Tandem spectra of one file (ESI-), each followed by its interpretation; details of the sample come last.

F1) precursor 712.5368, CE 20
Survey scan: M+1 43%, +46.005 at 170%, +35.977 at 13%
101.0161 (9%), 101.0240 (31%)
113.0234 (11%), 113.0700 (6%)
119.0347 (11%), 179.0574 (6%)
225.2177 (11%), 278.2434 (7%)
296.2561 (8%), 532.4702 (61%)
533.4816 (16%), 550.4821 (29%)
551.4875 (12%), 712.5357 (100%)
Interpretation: Likely formula C40H75NO9 ([M-H]-, ion C40H74NO9-). tR 3.8 min.
Peaks:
- 101.0240: C4H5O3-
- 113.0234: C5H5O3-
- 119.0347: C4H7O4-
- 550.4821: C34H64NO4-
- 712.5357: C40H74NO9- precursor

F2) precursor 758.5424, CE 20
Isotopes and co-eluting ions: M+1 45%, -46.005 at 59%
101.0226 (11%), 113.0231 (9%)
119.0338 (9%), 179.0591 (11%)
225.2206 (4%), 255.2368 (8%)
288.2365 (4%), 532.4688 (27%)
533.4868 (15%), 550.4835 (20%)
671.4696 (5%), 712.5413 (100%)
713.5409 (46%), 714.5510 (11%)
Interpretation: C40H75NO9, seen as [M+HCOO]-: HexCer 34:2;O3. Only the total of carbons and double bonds is known. tR 3.8 min.
Peaks:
- 179.0591: C9H9NO3-•
- 550.4835: C34H64NO4-
- 713.5409: C40H75NO9-•
- 714.5510: C40H76NO9-

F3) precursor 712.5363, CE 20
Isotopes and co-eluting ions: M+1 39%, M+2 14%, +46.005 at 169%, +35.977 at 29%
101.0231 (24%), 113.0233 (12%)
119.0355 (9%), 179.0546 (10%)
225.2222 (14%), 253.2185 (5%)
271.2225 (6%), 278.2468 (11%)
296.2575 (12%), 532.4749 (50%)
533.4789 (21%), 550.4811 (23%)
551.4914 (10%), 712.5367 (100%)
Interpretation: Likely formula C40H75NO9 ([M-H]-, ion C40H74NO9-). tR 3.8 min.
Peaks:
- 119.0355: C4H7O4-
- 225.2222: C15H29O-
- 253.2185: C16H29O2-
- 532.4749: C34H62NO3-
- 550.4811: C34H64NO4-
- 712.5367: C40H74NO9- precursor

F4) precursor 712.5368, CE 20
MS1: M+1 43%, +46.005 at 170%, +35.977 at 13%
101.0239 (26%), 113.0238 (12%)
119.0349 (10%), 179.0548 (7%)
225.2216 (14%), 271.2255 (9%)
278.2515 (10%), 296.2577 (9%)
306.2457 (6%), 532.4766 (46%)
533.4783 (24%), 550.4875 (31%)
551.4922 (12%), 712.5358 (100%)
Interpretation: Likely formula C40H75NO9 ([M-H]-, ion C40H74NO9-). tR 3.8 min.
Peaks:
- 101.0239: C4H5O3-
- 113.0238: C5H5O3-
- 119.0349: C4H7O4-
- 225.2216: C15H29O-
- 296.2577: C18H34NO2-
- 532.4766: C34H62NO3-
- 533.4783: C31H65O6-
- 712.5358: C40H74NO9- precursor

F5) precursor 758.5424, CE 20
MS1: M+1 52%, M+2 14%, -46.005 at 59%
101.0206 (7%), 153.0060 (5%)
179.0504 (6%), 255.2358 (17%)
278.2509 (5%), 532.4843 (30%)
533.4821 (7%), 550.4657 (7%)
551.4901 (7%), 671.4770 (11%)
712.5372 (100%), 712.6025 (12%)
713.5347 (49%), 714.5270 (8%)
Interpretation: Ion formula C41H76NO11-; adduct and structure open. tR 3.8 min.
Peaks:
- 179.0504: C13H7O-
- 532.4843: C35H64O3-•
- 550.4657: C30H64NO7-
- 712.5372: C40H74NO9-

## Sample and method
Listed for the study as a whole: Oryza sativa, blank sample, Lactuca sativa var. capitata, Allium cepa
Mass spectrometer: Waters Xevo G2 Q-Tof
Run details: tissue: fruit; organism: Lindera praecox
Data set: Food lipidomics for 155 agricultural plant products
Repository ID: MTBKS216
